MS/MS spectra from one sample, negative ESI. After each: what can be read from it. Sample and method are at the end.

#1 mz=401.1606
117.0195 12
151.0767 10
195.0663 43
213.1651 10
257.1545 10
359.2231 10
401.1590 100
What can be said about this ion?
Ion formula C22H25O7-; adduct and structure open.
Assigned peaks: 117.0195 C4H5O4- | 151.0767 C9H11O2- | 195.0663 C10H11O4- | 213.1651 C16H21- | 257.1545 C17H21O2- | 401.1590 precursor

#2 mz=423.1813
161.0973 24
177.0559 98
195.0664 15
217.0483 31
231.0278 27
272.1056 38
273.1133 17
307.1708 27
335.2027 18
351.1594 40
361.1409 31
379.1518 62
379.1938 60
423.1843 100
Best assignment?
No annotation.

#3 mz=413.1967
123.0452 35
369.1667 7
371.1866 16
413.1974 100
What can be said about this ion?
Ion formula C24H29O6-; adduct and structure open.
Assigned peaks: 123.0452 C7H7O2- | 371.1866 C22H27O5- (C2H2O lost) | 413.1974 precursor

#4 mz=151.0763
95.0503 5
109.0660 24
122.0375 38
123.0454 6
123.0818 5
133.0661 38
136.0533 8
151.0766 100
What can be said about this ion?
Ion formula C9H11O2-; adduct and structure open.
Assigned peaks: 95.0503 C6H7O- (C3H4O lost) | 109.0660 C7H9O- (C2H2O lost) | 122.0375 C7H6O2-• | 123.0454 C7H7O2- (C2H4 lost) | 123.0818 C8H11O- (CO lost) | 133.0661 C9H9O- (H2O lost) | 136.0533 C8H8O2-• | 151.0766 precursor

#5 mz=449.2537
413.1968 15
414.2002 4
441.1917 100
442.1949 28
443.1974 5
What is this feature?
Unknown.

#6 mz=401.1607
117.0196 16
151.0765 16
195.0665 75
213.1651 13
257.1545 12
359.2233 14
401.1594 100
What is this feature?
Ion formula C22H25O7-; adduct and structure open.
Assigned peaks: 117.0196 C4H5O4- | 151.0765 C9H11O2- | 195.0665 C10H11O4- | 213.1651 C16H21- | 257.1545 C17H21O2- | 401.1594 precursor

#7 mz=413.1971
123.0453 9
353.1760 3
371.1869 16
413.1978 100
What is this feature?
Ion formula C24H29O6-; adduct and structure open.
Assigned peaks: 123.0453 C7H7O2- | 353.1760 C22H25O4- (C2H4O2 lost) | 371.1869 C22H27O5- (C2H2O lost) | 413.1978 precursor

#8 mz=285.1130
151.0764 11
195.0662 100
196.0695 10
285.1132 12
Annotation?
Ion formula C17H17O4-; adduct and structure open.
Assigned peaks: 151.0764 C9H11O2- | 195.0662 C10H11O4- (C7H6 lost) | 285.1132 precursor

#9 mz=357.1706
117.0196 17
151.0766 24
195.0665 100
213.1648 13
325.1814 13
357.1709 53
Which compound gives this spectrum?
C21H25O5-; most likely C21H26O5 as [M-H]-. No structure assigned.
Assigned peaks: 117.0196 C4H5O4- | 151.0766 C9H11O2- | 195.0665 C10H11O4- | 213.1648 C16H21- | 357.1709 precursor

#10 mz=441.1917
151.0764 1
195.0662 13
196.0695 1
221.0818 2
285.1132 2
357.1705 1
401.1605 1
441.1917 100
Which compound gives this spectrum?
Ion formula C25H29O7-; adduct and structure open.
Assigned peaks: 151.0764 C9H11O2- | 195.0662 C10H11O4- | 221.0818 C12H13O4- | 285.1132 C17H17O4- | 357.1705 C21H25O5- (C4H4O2 lost) | 401.1605 C22H25O7- (C3H4 lost) | 441.1917 precursor

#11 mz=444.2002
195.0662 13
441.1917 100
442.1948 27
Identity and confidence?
Not annotated.

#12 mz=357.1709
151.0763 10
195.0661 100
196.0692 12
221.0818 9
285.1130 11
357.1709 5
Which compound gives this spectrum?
C21H25O5-; most likely C21H26O5 as [M-H]-. No structure assigned.
Assigned peaks: 151.0763 C9H11O2- | 195.0661 C10H11O4- | 221.0818 C12H13O4- | 285.1130 C17H17O4- (C4H8O lost) | 357.1709 precursor
